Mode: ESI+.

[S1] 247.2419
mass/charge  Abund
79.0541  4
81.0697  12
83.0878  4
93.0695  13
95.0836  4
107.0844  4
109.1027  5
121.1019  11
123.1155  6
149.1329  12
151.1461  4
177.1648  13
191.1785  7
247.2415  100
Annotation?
Ion formula C18H31+; adduct and structure open. This ion alone may not settle the call. Observed at 5.1 min.
Peaks:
  79.0541 = C6H7+
  81.0697 = C6H9+
  93.0695 = C7H9+
  107.0844 = C8H11+
  121.1019 = C9H13+
  149.1329 = C11H17+ (loss of C7H14)
  191.1785 = C14H23+ (loss of C4H8)
  247.2415 = C18H31+ precursor

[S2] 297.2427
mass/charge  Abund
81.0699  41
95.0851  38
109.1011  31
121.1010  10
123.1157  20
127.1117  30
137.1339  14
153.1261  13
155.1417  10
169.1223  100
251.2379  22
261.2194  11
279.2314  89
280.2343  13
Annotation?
Ion formula C18H33O3+; adduct and structure open. Observed at 5.1 min.
Peaks:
  81.0699 = C6H9+
  95.0851 = C7H11+
  109.1011 = C8H13+
  121.1010 = C9H13+
  123.1157 = C9H15+
  127.1117 = C8H15O+
  169.1223 = C10H17O2+
  279.2314 = C18H31O2+ (loss of H2O)

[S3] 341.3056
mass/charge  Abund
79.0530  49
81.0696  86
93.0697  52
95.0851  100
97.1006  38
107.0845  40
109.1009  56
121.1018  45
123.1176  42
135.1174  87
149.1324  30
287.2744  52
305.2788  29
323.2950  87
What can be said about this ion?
C21H41O3+; most likely C21H40O3 as [M+H]+. No structure assigned. Observed at 5.2 min.
Ranked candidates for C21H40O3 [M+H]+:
  henicosa-12,15-diene-1,2,4-triol, CCCCCC=CCC=CCCCCCCCC(O)CC(O)CO, p=0.27
  henicosa-12,15-diene-1,2,3-triol, CCCCCC=CCC=CCCCCCCCCC(O)C(O)CO, p=0.05
  not listed, p=0.68
Peaks:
  81.0696 = C6H9+
  93.0697 = C7H9+
  95.0851 = C7H11+
  97.1006 = C7H13+
  107.0845 = C8H11+
  109.1009 = C8H13+
  121.1018 = C9H13+
  123.1176 = C9H15+
  135.1174 = C10H15+
  149.1324 = C11H17+
  323.2950 = C21H39O2+ (loss of H2O)

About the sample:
Source: Homo sapiens
Mass spectrometer: maXis
Extract: 90% ethanol
Material: feces (swab extract)
Study: AMG 500 09202016
Tags: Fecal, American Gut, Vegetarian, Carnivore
